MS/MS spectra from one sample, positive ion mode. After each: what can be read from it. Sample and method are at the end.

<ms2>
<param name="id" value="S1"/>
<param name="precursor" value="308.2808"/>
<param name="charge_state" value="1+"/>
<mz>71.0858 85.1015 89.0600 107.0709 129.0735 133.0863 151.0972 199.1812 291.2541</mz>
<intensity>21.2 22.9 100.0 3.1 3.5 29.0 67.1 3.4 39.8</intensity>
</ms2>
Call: Likely formula C16H34O4 ([M+NH4]+, ion C16H38NO4+). tR 76 s. CE 30.
Possible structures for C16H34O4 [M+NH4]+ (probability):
2-[2-(2-decoxyethoxy)ethoxy]ethanol, CCCCCCCCCCOCCOCCOCCO 49%
2-[2-[2-(8-methylnonoxy)ethoxy]ethoxy]ethanol, CC(C)CCCCCCCOCCOCCOCCO 14%
2-[2-[2-(3-methylnonoxy)ethoxy]ethoxy]ethanol, CCCCCCC(C)CCOCCOCCOCCO 6%
2-[2-[2-(7-methylnonoxy)ethoxy]ethoxy]ethanol, CCC(C)CCCCCCOCCOCCOCCO 4%
not listed 27%
Peak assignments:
291.2541 C16H35O4+ (NH3 lost)
151.0972 C6H15O4+ (C10H23N lost)
85.1015 C6H13+
71.0858 C5H11+

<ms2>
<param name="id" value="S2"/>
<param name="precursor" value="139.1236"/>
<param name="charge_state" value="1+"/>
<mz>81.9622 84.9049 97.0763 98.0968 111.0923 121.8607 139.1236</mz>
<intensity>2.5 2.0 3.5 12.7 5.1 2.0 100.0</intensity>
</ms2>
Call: The ion is C8H15N2+. tR 55 s. CE 30.
Peak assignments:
139.1236 C8H15N2+ (precursor)
111.0923 C6H11N2+ (C2H4 lost)
98.0968 C6H12N+ (C2H3N lost)
97.0763 C5H9N2+ (C3H6 lost)

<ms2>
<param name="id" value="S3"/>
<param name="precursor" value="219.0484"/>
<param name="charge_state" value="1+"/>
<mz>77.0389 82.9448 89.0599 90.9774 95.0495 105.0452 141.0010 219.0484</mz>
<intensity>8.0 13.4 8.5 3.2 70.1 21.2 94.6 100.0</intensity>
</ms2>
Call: The ion is C12H11O2S+. tR 81 s. CE 30.
Peak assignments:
219.0484 C12H11O2S+ (precursor)
141.0010 C6H5O2S+ (C6H6 lost)
95.0495 C6H7O+ (C6H4OS lost)
77.0389 C6H5+ (C6H6O2S lost)

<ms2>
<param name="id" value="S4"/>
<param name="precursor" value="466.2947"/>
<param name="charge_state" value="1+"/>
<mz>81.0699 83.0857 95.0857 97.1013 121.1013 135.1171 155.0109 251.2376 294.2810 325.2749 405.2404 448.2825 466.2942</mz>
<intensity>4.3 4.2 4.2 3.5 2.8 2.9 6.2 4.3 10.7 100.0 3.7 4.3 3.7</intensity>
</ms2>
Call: LPE 17:1, C22H44NO7P, [M+H]+; lysophosphatidylethanolamine by its class-specific fragments. tR 79 s. CE 30.
Peak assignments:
466.2942 C22H45NO7P+ (precursor)
448.2825 C22H43NO6P+ (H2O lost)
325.2749 C20H37O3+ (C2H8NO4P lost)
294.2810 C19H36NO+ (C3H9O6P lost)
251.2376 C17H31O+
155.0109 C3H8O5P+
95.0857 C7H11+
83.0857 C6H11+
81.0699 C6H9+

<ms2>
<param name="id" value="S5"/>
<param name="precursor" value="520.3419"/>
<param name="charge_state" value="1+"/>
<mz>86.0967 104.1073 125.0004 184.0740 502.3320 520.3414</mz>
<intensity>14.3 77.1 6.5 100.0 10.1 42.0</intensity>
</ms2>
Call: Fragments are those of a lysophosphatidylcholine. Mass fits LPC 18:2, C26H50NO7P, as [M+H]+. tR 71 s. CE 30.
Peak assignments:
520.3414 C26H51NO7P+ (precursor)
502.3320 C26H49NO6P+ (H2O lost)
184.0740 C5H15NO4P+
125.0004 C2H6O4P+
104.1073 C5H14NO+
86.0967 C5H12N+

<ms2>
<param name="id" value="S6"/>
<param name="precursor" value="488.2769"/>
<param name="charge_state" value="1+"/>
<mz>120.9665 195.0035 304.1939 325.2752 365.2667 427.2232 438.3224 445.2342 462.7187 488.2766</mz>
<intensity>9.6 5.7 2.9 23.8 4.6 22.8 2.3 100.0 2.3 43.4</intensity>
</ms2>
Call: Likely formula C22H44NO7P ([M+Na]+, ion C22H44NNaO7P+). Class: Glycerophospholipids. tR 79 s. CE 30.
Peak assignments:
488.2766 C22H44NNaO7P+ (precursor)
445.2342 C20H39NaO7P+ (C2H5N lost)
427.2232 C20H37NaO6P+ (C2H7NO lost)
365.2667 C20H38NaO4+ (C2H6NO3P lost)
325.2752 C20H37O3+ (C2H7NNaO4P lost)
195.0035 C3H9NaO6P+

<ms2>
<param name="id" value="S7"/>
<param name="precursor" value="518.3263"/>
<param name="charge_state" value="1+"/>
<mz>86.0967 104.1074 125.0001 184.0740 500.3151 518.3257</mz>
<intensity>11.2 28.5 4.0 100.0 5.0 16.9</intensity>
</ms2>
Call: LPC 18:3, C26H48NO7P, [M+H]+; lysophosphatidylcholine by its class-specific fragments. tR 55 s. CE 30.
Peak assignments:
518.3257 C26H49NO7P+ (precursor)
500.3151 C26H47NO6P+ (H2O lost)
184.0740 C5H15NO4P+
125.0001 C2H6O4P+
104.1074 C5H14NO+
86.0967 C5H12N+

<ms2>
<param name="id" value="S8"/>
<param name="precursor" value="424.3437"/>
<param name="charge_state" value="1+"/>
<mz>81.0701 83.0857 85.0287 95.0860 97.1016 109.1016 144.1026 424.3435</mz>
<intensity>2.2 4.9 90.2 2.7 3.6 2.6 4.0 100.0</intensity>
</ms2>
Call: The ion is C25H46NO4+. tR 82 s. CE 30.
Peak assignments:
424.3435 C25H46NO4+ (precursor)
144.1026 C7H14NO2+
85.0287 C4H5O2+
83.0857 C6H11+

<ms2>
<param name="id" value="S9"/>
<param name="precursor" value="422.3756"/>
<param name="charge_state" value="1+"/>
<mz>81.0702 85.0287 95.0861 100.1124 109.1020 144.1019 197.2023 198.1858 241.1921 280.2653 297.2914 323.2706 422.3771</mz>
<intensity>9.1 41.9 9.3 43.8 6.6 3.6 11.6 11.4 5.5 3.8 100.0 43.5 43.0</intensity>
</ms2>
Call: Likely formula C25H47N3O2 ([M+H]+, ion C25H48N3O2+). tR 63 s. CE 30.
Possible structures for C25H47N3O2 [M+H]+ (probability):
O=C(CCCCCCCCCCCNC(=O)NC1CCCCC1)NC1CCCCC1 (in silico) 23%
not listed 77%
Peak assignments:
422.3771 C25H48N3O2+ (precursor)
323.2706 C19H35N2O2+ (C6H13N lost)
297.2914 C18H37N2O+ (C7H11NO lost)
241.1921 C13H25N2O2+ (C12H23N lost)
198.1858 C12H24NO+
197.2023 C12H25N2+
109.1020 C8H13+
100.1124 C6H14N+
95.0861 C7H11+
85.0287 C4H5O2+
81.0702 C6H9+

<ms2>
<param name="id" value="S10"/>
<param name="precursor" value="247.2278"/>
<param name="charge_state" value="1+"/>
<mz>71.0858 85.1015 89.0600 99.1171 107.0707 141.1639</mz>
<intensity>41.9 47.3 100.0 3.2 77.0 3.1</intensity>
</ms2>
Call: The ion is C14H31O3+. tR 77 s. CE 30.
Peak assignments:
107.0707 C4H11O3+ (C10H20 lost)
85.1015 C6H13+ (C8H18O3 lost)
71.0858 C5H11+ (C9H20O3 lost)

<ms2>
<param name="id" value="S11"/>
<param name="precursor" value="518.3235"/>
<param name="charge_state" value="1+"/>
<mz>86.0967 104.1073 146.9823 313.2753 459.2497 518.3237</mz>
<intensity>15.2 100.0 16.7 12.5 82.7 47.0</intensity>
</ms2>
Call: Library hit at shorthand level: LPC 16:0 | C24H50NO7P | [M+Na]+. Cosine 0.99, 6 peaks. tR 88 s. CE 30.
Peak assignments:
518.3237 C24H50NNaO7P+ (precursor)
459.2497 C21H41NaO7P+ (C3H9N lost)
313.2753 C19H37O3+
146.9823 C2H5NaO4P+
104.1073 C5H14NO+
86.0967 C5H12N+

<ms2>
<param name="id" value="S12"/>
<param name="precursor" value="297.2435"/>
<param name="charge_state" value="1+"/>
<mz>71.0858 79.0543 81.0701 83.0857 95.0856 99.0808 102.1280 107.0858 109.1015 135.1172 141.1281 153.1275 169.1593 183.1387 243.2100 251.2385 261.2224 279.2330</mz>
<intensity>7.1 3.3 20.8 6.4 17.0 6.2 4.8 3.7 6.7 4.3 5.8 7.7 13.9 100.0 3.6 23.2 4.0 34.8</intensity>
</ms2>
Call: The ion is C18H33O3+. tR 90 s. CE 30.
Peak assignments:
279.2330 C18H31O2+ (H2O lost)
251.2385 C17H31O+ (CH2O2 lost)
183.1387 C11H19O2+ (C7H14O lost)
169.1593 C11H21O+ (C7H12O2 lost)
153.1275 C10H17O+ (C8H16O2 lost)
141.1281 C9H17O+ (C9H16O2 lost)
135.1172 C10H15+ (C8H18O3 lost)
109.1015 C8H13+ (C10H20O3 lost)
99.0808 C6H11O+ (C12H22O2 lost)
95.0856 C7H11+
83.0857 C6H11+
81.0701 C6H9+
71.0858 C5H11+

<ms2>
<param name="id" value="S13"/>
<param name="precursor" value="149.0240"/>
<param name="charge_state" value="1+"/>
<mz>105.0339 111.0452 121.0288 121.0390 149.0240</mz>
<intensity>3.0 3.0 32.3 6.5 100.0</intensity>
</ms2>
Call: The ion is C8H5O3+. Possibly formed in the source. tR 73 s. CE 30.
Peak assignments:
149.0240 C8H5O3+ (precursor)
121.0288 C7H5O2+ (CO lost)
105.0339 C7H5O+ (CO2 lost)

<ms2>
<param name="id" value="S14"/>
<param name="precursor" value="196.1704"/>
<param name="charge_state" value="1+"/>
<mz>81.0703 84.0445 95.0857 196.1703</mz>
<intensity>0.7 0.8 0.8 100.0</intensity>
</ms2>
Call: The ion is C12H22NO+. tR 66 s. CE 30.
Peak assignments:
196.1703 C12H22NO+ (precursor)
95.0857 C7H11+ (C5H11NO lost)
84.0445 C4H6NO+ (C8H16 lost)
81.0703 C6H9+ (C6H13NO lost)

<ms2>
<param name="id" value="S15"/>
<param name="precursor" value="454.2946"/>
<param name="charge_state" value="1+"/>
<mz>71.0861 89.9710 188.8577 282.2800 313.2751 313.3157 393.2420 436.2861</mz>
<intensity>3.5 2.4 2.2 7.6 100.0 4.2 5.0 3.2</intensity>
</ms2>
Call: Level 3: LPE 16:0 | C21H44NO7P | [M+H]+. tR 88 s. CE 30.
Peak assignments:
393.2420 C19H38O6P+ (C2H7NO lost)
313.2751 C19H37O3+ (C2H8NO4P lost)
282.2800 C18H36NO+ (C3H9O6P lost)

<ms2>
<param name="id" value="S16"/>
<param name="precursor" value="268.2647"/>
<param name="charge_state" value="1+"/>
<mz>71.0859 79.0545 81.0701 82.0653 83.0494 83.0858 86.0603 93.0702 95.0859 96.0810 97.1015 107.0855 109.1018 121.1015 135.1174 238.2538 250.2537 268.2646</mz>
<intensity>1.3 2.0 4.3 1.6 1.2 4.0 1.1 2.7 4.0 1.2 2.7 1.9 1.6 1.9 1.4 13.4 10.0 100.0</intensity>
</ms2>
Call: The ion is C17H34NO+. tR 64 s. CE 30.
Peak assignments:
268.2646 C17H34NO+ (precursor)
250.2537 C17H32N+ (H2O lost)
238.2538 C16H32N+ (CH2O lost)
135.1174 C10H15+ (C7H19NO lost)
121.1015 C9H13+ (C8H21NO lost)
109.1018 C8H13+ (C9H21NO lost)
107.0855 C8H11+ (C9H23NO lost)
97.1015 C7H13+ (C10H21NO lost)
96.0810 C6H10N+ (C11H24O lost)
95.0859 C7H11+ (C10H23NO lost)
93.0702 C7H9+ (C10H25NO lost)
86.0603 C4H8NO+ (C13H26 lost)
83.0858 C6H11+ (C11H23NO lost)
83.0494 C5H7O+ (C12H27N lost)
82.0653 C5H8N+ (C12H26O lost)
81.0701 C6H9+ (C11H25NO lost)
79.0545 C6H7+ (C11H27NO lost)
71.0859 C5H11+ (C12H23NO lost)

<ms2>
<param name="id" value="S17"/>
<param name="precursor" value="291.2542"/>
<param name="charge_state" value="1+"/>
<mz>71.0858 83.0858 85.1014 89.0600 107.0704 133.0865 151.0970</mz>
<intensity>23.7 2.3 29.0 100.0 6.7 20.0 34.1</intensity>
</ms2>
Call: The ion is C16H35O4+. tR 76 s. CE 30.
Peak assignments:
151.0970 C6H15O4+ (C10H20 lost)
107.0704 C4H11O3+ (C12H24O lost)
85.1014 C6H13+
71.0858 C5H11+

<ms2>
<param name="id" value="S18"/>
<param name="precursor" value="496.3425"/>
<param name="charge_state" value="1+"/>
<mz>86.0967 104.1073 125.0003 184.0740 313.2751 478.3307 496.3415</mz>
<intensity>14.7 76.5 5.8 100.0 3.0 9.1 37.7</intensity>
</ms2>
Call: [M+H]+ of LPC 16:0, C24H50NO7P (rule-based lipid annotation). The spectrum gives chain length, not branching or attachment site. tR 87 s. CE 30.
Peak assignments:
496.3415 C24H51NO7P+ (precursor)
478.3307 C24H49NO6P+ (H2O lost)
184.0740 C5H15NO4P+
125.0003 C2H6O4P+
104.1073 C5H14NO+
86.0967 C5H12N+

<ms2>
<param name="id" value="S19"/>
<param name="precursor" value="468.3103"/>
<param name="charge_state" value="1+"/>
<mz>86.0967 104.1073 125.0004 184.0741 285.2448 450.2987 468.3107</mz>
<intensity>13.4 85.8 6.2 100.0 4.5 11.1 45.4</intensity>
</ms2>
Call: [M+H]+ of LPC 14:0, C22H46NO7P (rule-based lipid annotation). tR 57 s. CE 30.
Peak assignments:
468.3107 C22H47NO7P+ (precursor)
450.2987 C22H45NO6P+ (H2O lost)
184.0741 C5H15NO4P+
125.0004 C2H6O4P+
104.1073 C5H14NO+
86.0967 C5H12N+

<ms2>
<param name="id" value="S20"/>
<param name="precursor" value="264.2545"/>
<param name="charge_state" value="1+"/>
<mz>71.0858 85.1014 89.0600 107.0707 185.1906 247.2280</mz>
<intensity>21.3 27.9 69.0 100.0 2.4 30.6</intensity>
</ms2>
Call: Likely formula C14H30O3 ([M+NH4]+, ion C14H34NO3+). tR 75 s. CE 30.
Possible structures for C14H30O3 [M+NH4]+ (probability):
2-(2-decoxyethoxy)ethanol, CCCCCCCCCCOCCOCCO 30%
2-[2-(8-methylnonoxy)ethoxy]ethanol, CC(C)CCCCCCCOCCOCCO 7%
not listed 63%
Peak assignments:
247.2280 C14H31O3+ (NH3 lost)
107.0707 C4H11O3+ (C10H23N lost)
85.1014 C6H13+ (C8H21NO3 lost)
71.0858 C5H11+ (C9H23NO3 lost)

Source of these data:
Organism or sample type: Homo sapiens
Instrument: Thermo Q Exactive Plus Orbitrap
Sample: material: jejunum lumen supernatant; method: CSH, positive mode; time: time point 15; factor: Time point 15
Title: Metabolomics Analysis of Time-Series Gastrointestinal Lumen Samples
